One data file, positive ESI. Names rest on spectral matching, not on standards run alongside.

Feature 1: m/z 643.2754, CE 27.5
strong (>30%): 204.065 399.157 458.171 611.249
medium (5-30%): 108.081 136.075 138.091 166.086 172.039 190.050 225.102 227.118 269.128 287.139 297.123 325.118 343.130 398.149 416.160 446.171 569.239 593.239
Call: [M+H]+ of C35H38N4O8. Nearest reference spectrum Ep-PxB-6, C=CC1=C(C)C(=Cc2[nH]c(C3c4[nH]c(Cc5[nH]c(C=O)c(C)c5CCO)c(C)c4C(=O)C3C(=O)OC)c(CCC(=O)O)c2C)NC1=O; the fit is partial, so an isomer is as likely.
Assigned peaks: 136.075 C8H10NO+; 138.091 C8H12NO+; 166.086 C9H12NO2+; 172.039 C10H6NO2+; 190.050 C10H8NO3+; 204.065 C11H10NO3+; 227.118 C14H15N2O+; 269.128 C16H17N2O2+; 287.139 C16H19N2O3+; 297.123 C17H17N2O3+; 325.118 C18H17N2O4+; 398.149 C24H20N3O3+; 399.157 C24H21N3O3+•; 416.160 C24H22N3O4+; 446.171 C25H24N3O5+; 458.171 C26H24N3O5+; 569.239 C32H33N4O6+ loss of C3H6O2; 593.239 C34H33N4O6+ loss of CH6O2; 611.249 C34H35N4O7+ loss of CH4O

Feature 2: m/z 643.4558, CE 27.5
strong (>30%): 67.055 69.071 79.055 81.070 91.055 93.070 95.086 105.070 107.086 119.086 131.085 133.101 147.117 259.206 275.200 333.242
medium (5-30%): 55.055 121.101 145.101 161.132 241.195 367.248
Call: The ion is C39H63O7+.
Assigned peaks: 55.055 C4H7+; 67.055 C5H7+; 69.071 C5H9+; 79.055 C6H7+; 81.070 C6H9+; 91.055 C7H7+; 93.070 C7H9+; 95.086 C7H11+; 105.070 C8H9+; 107.086 C8H11+; 119.086 C9H11+; 121.101 C9H13+; 131.085 C10H11+; 133.101 C10H13+; 145.101 C11H13+; 147.117 C11H15+; 161.132 C12H17+; 241.195 C18H25+; 259.206 C18H27O+; 275.200 C18H27O2+; 333.242 C21H33O3+; 367.248 C21H35O5+

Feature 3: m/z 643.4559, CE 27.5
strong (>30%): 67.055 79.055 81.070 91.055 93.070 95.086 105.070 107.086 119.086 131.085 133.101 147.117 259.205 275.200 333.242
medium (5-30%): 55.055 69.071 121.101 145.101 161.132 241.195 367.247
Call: The ion is C39H63O7+.
Assigned peaks: 55.055 C4H7+; 67.055 C5H7+; 69.071 C5H9+; 79.055 C6H7+; 81.070 C6H9+; 91.055 C7H7+; 93.070 C7H9+; 95.086 C7H11+; 105.070 C8H9+; 107.086 C8H11+; 119.086 C9H11+; 121.101 C9H13+; 131.085 C10H11+; 133.101 C10H13+; 145.101 C11H13+; 147.117 C11H15+; 161.132 C12H17+; 241.195 C18H25+; 259.205 C18H27O+; 275.200 C18H27O2+; 333.242 C21H33O3+; 367.247 C21H35O5+

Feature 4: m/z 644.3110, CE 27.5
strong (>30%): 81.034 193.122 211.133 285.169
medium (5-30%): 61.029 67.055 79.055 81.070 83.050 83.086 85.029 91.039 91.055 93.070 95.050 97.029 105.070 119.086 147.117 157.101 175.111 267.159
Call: Likely formula C27H46O16 ([M+NH4]+, ion C27H50NO16+).
Assigned peaks: 61.029 C2H5O2+; 67.055 C5H7+; 79.055 C6H7+; 81.034 C5H5O+; 81.070 C6H9+; 83.050 C5H7O+; 83.086 C6H11+; 85.029 C4H5O2+; 91.039 C3H7O3+; 91.055 C7H7+; 93.070 C7H9+; 95.050 C6H7O+; 97.029 C5H5O2+; 105.070 C8H9+; 119.086 C9H11+; 147.117 C11H15+; 157.101 C12H13+; 175.111 C12H15O+; 193.122 C12H17O2+; 211.133 C12H19O3+; 267.159 C15H23O4+; 285.169 C15H25O5+

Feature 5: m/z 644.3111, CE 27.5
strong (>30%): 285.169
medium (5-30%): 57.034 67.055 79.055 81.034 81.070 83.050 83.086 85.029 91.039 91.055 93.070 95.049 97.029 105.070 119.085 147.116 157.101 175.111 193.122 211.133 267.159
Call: Likely formula C27H46O16 ([M+NH4]+, ion C27H50NO16+).
Assigned peaks: 57.034 C3H5O+; 67.055 C5H7+; 79.055 C6H7+; 81.034 C5H5O+; 81.070 C6H9+; 83.050 C5H7O+; 83.086 C6H11+; 85.029 C4H5O2+; 91.039 C3H7O3+; 91.055 C7H7+; 93.070 C7H9+; 95.049 C6H7O+; 97.029 C5H5O2+; 105.070 C8H9+; 119.085 C9H11+; 147.116 C11H15+; 157.101 C12H13+; 175.111 C12H15O+; 193.122 C12H17O2+; 211.133 C12H19O3+; 267.159 C15H23O4+; 285.169 C15H25O5+

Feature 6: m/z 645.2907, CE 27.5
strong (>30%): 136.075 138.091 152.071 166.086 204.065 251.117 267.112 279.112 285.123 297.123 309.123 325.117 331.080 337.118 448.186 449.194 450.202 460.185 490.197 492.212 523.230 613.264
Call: Likely formula C35H40N4O8 ([M+H]+, ion C35H41N4O8+).
Possible structures for C35H40N4O8 [M+H]+ (probability): C=CC1=C(C)C(Cc2[nH]c(C3c4[nH]c(Cc5[nH]c(C=O)c(C)c5CCO)c(C)c4C(=O)C3C(=O)OC)c(CCC(=O)O)c2C)NC1=O 30%; none of these 70%
Assigned peaks: 136.075 C8H10NO+; 138.091 C8H12NO+; 152.071 C8H10NO2+; 166.086 C9H12NO2+; 204.065 C11H10NO3+; 251.117 C16H15N2O+; 267.112 C16H15N2O2+; 279.112 C17H15N2O2+; 285.123 C16H17N2O3+; 297.123 C17H17N2O3+; 309.123 C18H17N2O3+; 337.118 C19H17N2O4+; 448.186 C25H26N3O5+; 449.194 C25H27N3O5+•; 450.202 C25H28N3O5+; 460.185 C23H28N2O8+•; 490.197 C27H28N3O6+; 492.212 C27H30N3O6+; 523.230 C28H33N3O7+•; 613.264 C34H37N4O7+ loss of CH4O

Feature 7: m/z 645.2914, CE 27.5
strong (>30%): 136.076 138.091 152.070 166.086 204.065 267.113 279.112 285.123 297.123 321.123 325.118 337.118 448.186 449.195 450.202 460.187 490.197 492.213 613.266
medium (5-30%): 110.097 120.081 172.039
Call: Likely formula C35H40N4O8 ([M+H]+, ion C35H41N4O8+). Class: Tetrapyrroles and derivatives.
Possible structures for C35H40N4O8 [M+H]+ (probability): C=CC1=C(C)C(Cc2[nH]c(C3c4[nH]c(Cc5[nH]c(C=O)c(C)c5CCO)c(C)c4C(=O)C3C(=O)OC)c(CCC(=O)O)c2C)NC1=O 43%; none of these 57%
Assigned peaks: 110.097 C7H12N+; 120.081 C8H10N+; 136.076 C8H10NO+; 138.091 C8H12NO+; 152.070 C8H10NO2+; 166.086 C9H12NO2+; 172.039 C10H6NO2+; 204.065 C11H10NO3+; 267.113 C16H15N2O2+; 279.112 C17H15N2O2+; 285.123 C16H17N2O3+; 297.123 C17H17N2O3+; 321.123 C19H17N2O3+; 325.118 C18H17N2O4+; 337.118 C19H17N2O4+; 448.186 C25H26N3O5+; 449.195 C25H27N3O5+•; 450.202 C25H28N3O5+; 460.187 C26H26N3O5+; 490.197 C27H28N3O6+; 492.213 C27H30N3O6+; 613.266 C34H37N4O7+ loss of CH4O

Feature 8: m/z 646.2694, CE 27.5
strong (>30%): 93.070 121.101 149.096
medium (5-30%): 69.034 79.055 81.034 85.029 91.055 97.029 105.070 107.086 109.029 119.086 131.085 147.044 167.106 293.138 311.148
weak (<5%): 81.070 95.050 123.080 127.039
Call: Likely formula C29H40O15 ([M+NH4]+, ion C29H44NO15+).
Assigned peaks: 69.034 C4H5O+; 79.055 C6H7+; 81.034 C5H5O+; 81.070 C6H9+; 85.029 C4H5O2+; 91.055 C7H7+; 93.070 C7H9+; 95.050 C6H7O+; 97.029 C5H5O2+; 105.070 C8H9+; 107.086 C8H11+; 109.029 C6H5O2+; 119.086 C9H11+; 121.101 C9H13+; 123.080 C8H11O+; 127.039 C6H7O3+; 131.085 C10H11+; 147.044 C9H7O2+; 149.096 C10H13O+; 167.106 C10H15O2+; 311.148 C16H23O6+

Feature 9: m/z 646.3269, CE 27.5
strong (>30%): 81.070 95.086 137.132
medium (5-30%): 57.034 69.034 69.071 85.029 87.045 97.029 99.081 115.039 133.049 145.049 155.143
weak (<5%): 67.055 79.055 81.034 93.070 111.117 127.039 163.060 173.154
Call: Likely formula C27H48O16 ([M+NH4]+, ion C27H52NO16+). Class: Fatty Acyls.
Assigned peaks: 57.034 C3H5O+; 67.055 C5H7+; 69.034 C4H5O+; 69.071 C5H9+; 79.055 C6H7+; 81.070 C6H9+; 85.029 C4H5O2+; 87.045 C4H7O2+; 95.086 C7H11+; 97.029 C5H5O2+; 99.081 C6H11O+; 115.039 C5H7O3+; 127.039 C6H7O3+; 133.049 C5H9O4+; 137.132 C10H17+; 145.049 C6H9O4+; 155.143 C10H19O+; 163.060 C6H11O5+; 173.154 C10H21O2+

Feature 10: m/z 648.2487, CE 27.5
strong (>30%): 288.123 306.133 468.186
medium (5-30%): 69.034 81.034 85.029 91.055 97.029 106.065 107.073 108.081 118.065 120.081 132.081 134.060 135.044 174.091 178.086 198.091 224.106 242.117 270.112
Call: The ion is C28H42NO16+.
Assigned peaks: 69.034 C4H5O+; 81.034 C5H5O+; 85.029 C4H5O2+; 91.055 C7H7+; 97.029 C5H5O2+; 106.065 C7H8N+; 107.073 C7H9N+•; 108.081 C7H10N+; 118.065 C8H8N+; 120.081 C8H10N+; 132.081 C9H10N+; 134.060 C8H8NO+; 135.044 C8H7O2+; 174.091 C11H12NO+; 178.086 C10H12NO2+; 198.091 C13H12NO+; 224.106 C15H14NO+; 242.117 C15H16NO2+; 270.112 C16H16NO3+; 288.123 C16H18NO4+; 306.133 C16H20NO5+; 468.186 C22H30NO10+

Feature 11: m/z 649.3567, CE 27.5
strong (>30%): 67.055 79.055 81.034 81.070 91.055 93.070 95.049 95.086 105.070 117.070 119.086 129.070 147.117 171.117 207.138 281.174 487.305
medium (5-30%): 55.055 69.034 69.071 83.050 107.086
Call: The ion is C35H53O11+.
Assigned peaks: 55.055 C4H7+; 67.055 C5H7+; 69.034 C4H5O+; 69.071 C5H9+; 79.055 C6H7+; 81.034 C5H5O+; 81.070 C6H9+; 83.050 C5H7O+; 91.055 C7H7+; 93.070 C7H9+; 95.049 C6H7O+; 95.086 C7H11+; 105.070 C8H9+; 107.086 C8H11+; 117.070 C9H9+; 119.086 C9H11+; 129.070 C10H9+; 147.117 C11H15+; 171.117 C13H15+; 207.138 C13H19O2+; 281.174 C16H25O4+; 487.305 C29H43O6+

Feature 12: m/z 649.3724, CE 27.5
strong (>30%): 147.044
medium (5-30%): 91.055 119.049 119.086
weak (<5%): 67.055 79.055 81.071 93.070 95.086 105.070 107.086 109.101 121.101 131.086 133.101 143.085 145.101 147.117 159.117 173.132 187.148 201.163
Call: The ion is C39H53O8+.
Assigned peaks: 91.055 C7H7+; 107.086 C8H11+; 119.049 C8H7O+; 119.086 C9H11+; 133.101 C10H13+; 147.044 C9H7O2+

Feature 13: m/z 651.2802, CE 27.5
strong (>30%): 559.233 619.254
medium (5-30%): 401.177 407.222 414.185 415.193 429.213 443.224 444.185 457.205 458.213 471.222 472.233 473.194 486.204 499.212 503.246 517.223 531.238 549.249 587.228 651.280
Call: Likely formula C37H38N4O7 ([M+H]+, ion C37H39N4O7+). Class: Tetrapyrroles and derivatives.
Possible structures for C37H38N4O7 [M+H]+ (probability): Petasiphyll A, C=Cc1c(C)c2cc3nc(c4c5[nH]c(cc6nc(cc1[nH]2)C(C=O)=C6CC)c(C)c5C(=O)C4(OC)C(=O)OC)C(CCC(=O)OC)C3C 13%; C=Cc1c(C)c2cc3nc(c(C(=O)C(=O)OC)c4nc(cc5[nH]c(cc1[nH]2)c(C)c5CC)C(C)=C4C(=O)OC)C(CCC(=O)OC)=C3C (in silico) 5%; none of these 82%
Assigned peaks: 401.177 C27H21N4+; 407.222 C26H31O4+; 414.185 C30H24NO+; 415.193 C28H23N4+; 429.213 C22H29N4O5+; 443.224 C30H27N4+; 458.213 C32H28NO2+; 549.249 C33H33N4O4+; 559.233 C34H31N4O4+ loss of C3H8O3; 587.228 C35H31N4O5+ loss of C2H8O2; 619.254 C36H35N4O6+ loss of CH4O; 651.280 C37H39N4O7+ (precursor)

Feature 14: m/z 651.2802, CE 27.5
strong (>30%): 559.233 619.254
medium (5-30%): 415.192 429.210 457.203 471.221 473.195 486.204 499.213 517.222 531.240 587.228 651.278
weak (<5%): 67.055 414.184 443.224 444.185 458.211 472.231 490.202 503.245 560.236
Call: Likely formula C37H38N4O7 ([M+H]+, ion C37H39N4O7+). Class: Tetrapyrroles and derivatives.
Possible structures for C37H38N4O7 [M+H]+ (probability): Petasiphyll A, C=Cc1c(C)c2cc3nc(c4c5[nH]c(cc6nc(cc1[nH]2)C(C=O)=C6CC)c(C)c5C(=O)C4(OC)C(=O)OC)C(CCC(=O)OC)C3C 13%; C=Cc1c(C)c2cc3nc(c(C(=O)C(=O)OC)c4nc(cc5[nH]c(cc1[nH]2)c(C)c5CC)C(C)=C4C(=O)OC)C(CCC(=O)OC)=C3C (in silico) 5%; none of these 82%
Assigned peaks: 67.055 C5H7+; 415.192 C28H23N4+; 457.203 C30H25N4O+; 458.211 C32H28NO2+; 473.195 C29H29O6+; 486.204 C28H28N3O5+; 490.202 C32H28NO4+; 503.245 C32H31N4O2+; 517.222 C31H33O7+; 559.233 C34H31N4O4+ loss of C3H8O3; 587.228 C35H31N4O5+ loss of C2H8O2; 619.254 C36H35N4O6+ loss of CH4O; 651.278 C37H39N4O7+ (precursor)

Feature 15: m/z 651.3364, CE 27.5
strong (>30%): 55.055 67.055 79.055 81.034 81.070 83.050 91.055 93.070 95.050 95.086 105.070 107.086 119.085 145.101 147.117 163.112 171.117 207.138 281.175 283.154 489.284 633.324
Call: The ion is C34H51O12+.
Assigned peaks: 55.055 C4H7+; 67.055 C5H7+; 79.055 C6H7+; 81.034 C5H5O+; 81.070 C6H9+; 83.050 C5H7O+; 91.055 C7H7+; 93.070 C7H9+; 95.050 C6H7O+; 95.086 C7H11+; 105.070 C8H9+; 107.086 C8H11+; 119.085 C9H11+; 145.101 C11H13+; 147.117 C11H15+; 163.112 C11H15O+; 171.117 C13H15+; 207.138 C13H19O2+; 281.175 C16H25O4+; 283.154 C15H23O5+; 489.284 C28H41O7+

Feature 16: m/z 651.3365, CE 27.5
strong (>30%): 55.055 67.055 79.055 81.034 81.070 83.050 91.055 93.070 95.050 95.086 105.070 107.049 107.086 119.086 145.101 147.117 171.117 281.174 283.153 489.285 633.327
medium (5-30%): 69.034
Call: The ion is C34H51O12+.
Assigned peaks: 55.055 C4H7+; 67.055 C5H7+; 69.034 C4H5O+; 79.055 C6H7+; 81.034 C5H5O+; 81.070 C6H9+; 83.050 C5H7O+; 91.055 C7H7+; 93.070 C7H9+; 95.050 C6H7O+; 95.086 C7H11+; 105.070 C8H9+; 107.049 C7H7O+; 107.086 C8H11+; 119.086 C9H11+; 145.101 C11H13+; 147.117 C11H15+; 171.117 C13H15+; 281.174 C16H25O4+; 283.153 C15H23O5+; 489.285 C28H41O7+; 633.327 C34H49O11+ loss of H2O

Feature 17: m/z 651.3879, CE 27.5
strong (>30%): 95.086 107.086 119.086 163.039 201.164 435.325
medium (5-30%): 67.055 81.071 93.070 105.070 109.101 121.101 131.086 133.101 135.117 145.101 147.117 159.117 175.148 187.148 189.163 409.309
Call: Likely formula C39H54O8 ([M+H]+, ion C39H55O8+). Class: Prenol lipids.
Assigned peaks: 67.055 C5H7+; 81.071 C6H9+; 93.070 C7H9+; 95.086 C7H11+; 105.070 C8H9+; 107.086 C8H11+; 109.101 C8H13+; 119.086 C9H11+; 121.101 C9H13+; 131.086 C10H11+; 133.101 C10H13+; 135.117 C10H15+; 145.101 C11H13+; 147.117 C11H15+; 159.117 C12H15+; 163.039 C9H7O3+; 175.148 C13H19+; 187.148 C14H19+; 189.163 C14H21+; 201.164 C15H21+; 409.309 C28H41O2+; 435.325 C30H43O2+

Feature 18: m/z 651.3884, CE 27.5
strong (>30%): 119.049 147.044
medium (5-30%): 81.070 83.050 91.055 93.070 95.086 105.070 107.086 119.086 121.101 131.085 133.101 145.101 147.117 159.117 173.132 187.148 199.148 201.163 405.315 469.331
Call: Likely formula C39H54O8 ([M+H]+, ion C39H55O8+).
Assigned peaks: 81.070 C6H9+; 83.050 C5H7O+; 91.055 C7H7+; 93.070 C7H9+; 95.086 C7H11+; 105.070 C8H9+; 107.086 C8H11+; 119.049 C8H7O+; 119.086 C9H11+; 121.101 C9H13+; 131.085 C10H11+; 133.101 C10H13+; 145.101 C11H13+; 147.044 C9H7O2+; 147.117 C11H15+; 159.117 C12H15+; 173.132 C13H17+; 187.148 C14H19+; 199.148 C15H19+; 201.163 C15H21+; 405.315 C29H41O+; 469.331 C30H45O4+

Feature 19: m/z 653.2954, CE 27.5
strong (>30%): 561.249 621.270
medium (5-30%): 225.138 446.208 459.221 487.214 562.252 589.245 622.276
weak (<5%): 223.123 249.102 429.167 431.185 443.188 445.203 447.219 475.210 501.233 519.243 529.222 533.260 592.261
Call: Likely formula C37H40N4O7 ([M+H]+, ion C37H41N4O7+). Class: Tetrapyrroles and derivatives.
Possible structures for C37H40N4O7 [M+H]+ (probability): C=Cc1c2[nH]c(c1C)C=C1N=C(C(=C(O)C(=O)OC)C3=NC(=CC4=NC(=C2)C(C)=C4CC)C(C)=C3C(=O)OC)C(CCC(=O)OC)C1C 14%; C=Cc1c(C)c2cc3nc(c4c5nc(cc6[nH]c(cc1[nH]2)c(C)c6CC)C(C)=C5C(=O)OC4(OC)C(=O)OC)C(CCC(=O)OC)C3C 8%; none of these 78%
Assigned peaks: 225.138 C15H17N2+; 429.167 C22H25N2O7+; 445.203 C29H25N4O+; 446.208 C26H28N3O4+; 447.219 C29H27N4O+; 487.214 C31H27N4O2+; 561.249 C34H33N4O4+ loss of C3H8O3; 589.245 C35H33N4O5+ loss of C2H8O2; 621.270 C36H37N4O6+ loss of CH4O

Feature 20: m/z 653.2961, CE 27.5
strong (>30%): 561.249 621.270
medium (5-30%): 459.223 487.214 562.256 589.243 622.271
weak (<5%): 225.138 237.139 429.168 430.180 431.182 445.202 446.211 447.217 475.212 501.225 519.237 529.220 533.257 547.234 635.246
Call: Likely formula C37H40N4O7 ([M+H]+, ion C37H41N4O7+). Class: Tetrapyrroles and derivatives.
Possible structures for C37H40N4O7 [M+H]+ (probability): C=Cc1c2[nH]c(c1C)C=C1N=C(C(=C(O)C(=O)OC)C3=NC(=CC4=NC(=C2)C(C)=C4CC)C(C)=C3C(=O)OC)C(CCC(=O)OC)C1C 14%; C=Cc1c(C)c2cc3nc(c4c5nc(cc6[nH]c(cc1[nH]2)c(C)c6CC)C(C)=C5C(=O)OC4(OC)C(=O)OC)C(CCC(=O)OC)C3C 8%; none of these 78%
Assigned peaks: 225.138 C15H17N2+; 237.139 C16H17N2+; 459.223 C23H31N4O6+; 487.214 C31H27N4O2+; 561.249 C34H33N4O4+ loss of C3H8O3; 562.256 C31H36N3O7+ loss of C6H5N; 621.270 C36H37N4O6+ loss of CH4O

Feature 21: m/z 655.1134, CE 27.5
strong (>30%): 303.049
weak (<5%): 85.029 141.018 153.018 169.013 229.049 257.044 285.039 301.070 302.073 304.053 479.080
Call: The ion is C27H27O19+.
Assigned peaks: 153.018 C7H5O4+; 303.049 C15H11O7+

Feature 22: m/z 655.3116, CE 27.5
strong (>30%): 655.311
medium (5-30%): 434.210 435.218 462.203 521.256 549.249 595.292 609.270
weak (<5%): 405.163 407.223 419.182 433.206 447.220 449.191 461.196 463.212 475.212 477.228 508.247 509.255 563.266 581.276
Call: Likely formula C37H42N4O7 ([M+H]+, ion C37H43N4O7+). Class: Tetrapyrroles and derivatives.
Assigned peaks: 419.182 C21H27N2O7+; 435.218 C28H27N4O+; 447.220 C31H29NO2+•; 449.191 C34H25O+; 461.196 C28H29O6+; 462.203 C26H28N3O5+; 463.212 C28H31O6+; 508.247 C33H34NO4+; 509.255 C31H33N4O3+; 521.256 C32H33N4O3+; 549.249 C33H33N4O4+; 563.266 C34H35N4O4+ loss of C3H8O3; 581.276 C34H37N4O5+ loss of C3H6O2; 595.292 C35H39N4O5+ loss of C2H4O2; 609.270 C35H37N4O6+ loss of C2H6O; 655.311 C37H43N4O7+ (precursor)

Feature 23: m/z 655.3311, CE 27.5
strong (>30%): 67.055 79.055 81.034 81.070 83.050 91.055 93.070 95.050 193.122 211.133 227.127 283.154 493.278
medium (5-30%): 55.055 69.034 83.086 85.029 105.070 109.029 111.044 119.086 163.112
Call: Ion formula probably C33H51O13+.
Assigned peaks: 55.055 C4H7+; 67.055 C5H7+; 69.034 C4H5O+; 79.055 C6H7+; 81.034 C5H5O+; 81.070 C6H9+; 83.050 C5H7O+; 83.086 C6H11+; 85.029 C4H5O2+; 91.055 C7H7+; 93.070 C7H9+; 95.050 C6H7O+; 105.070 C8H9+; 109.029 C6H5O2+; 111.044 C6H7O2+; 119.086 C9H11+; 163.112 C11H15O+; 193.122 C12H17O2+; 211.133 C12H19O3+; 227.127 C12H19O4+; 283.154 C15H23O5+

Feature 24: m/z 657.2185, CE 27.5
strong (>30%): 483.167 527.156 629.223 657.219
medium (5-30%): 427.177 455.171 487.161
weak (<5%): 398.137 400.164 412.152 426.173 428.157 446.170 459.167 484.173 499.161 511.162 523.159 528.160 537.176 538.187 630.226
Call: Unassigned.

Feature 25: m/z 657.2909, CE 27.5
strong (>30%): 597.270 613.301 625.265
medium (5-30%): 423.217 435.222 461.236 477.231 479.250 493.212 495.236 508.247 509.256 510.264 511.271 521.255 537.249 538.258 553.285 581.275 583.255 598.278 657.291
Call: Likely formula C36H40N4O8 ([M+H]+, ion C36H41N4O8+). Class: Tetrapyrroles and derivatives.
Assigned peaks: 493.212 C31H29N2O4+; 495.236 C27H33N3O6+•; 510.264 C33H36NO4+; 511.271 C31H35N4O3+; 581.275 C34H37N4O5+ loss of C2H4O3; 583.255 C33H35N4O6+ loss of C3H6O2; 597.270 C34H37N4O6+ loss of C2H4O2; 598.278 C34H38N4O6+•; 613.301 C35H41N4O6+ loss of CO2; 625.265 C35H37N4O7+ loss of CH4O; 657.291 C36H41N4O8+ (precursor)

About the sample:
Organism listed for the study: Catalpa ovata
Mass spectrometer: Q Exactive
Data set: Reference metabolome of Catalpa ovata, several tissues, redundant spectra removed
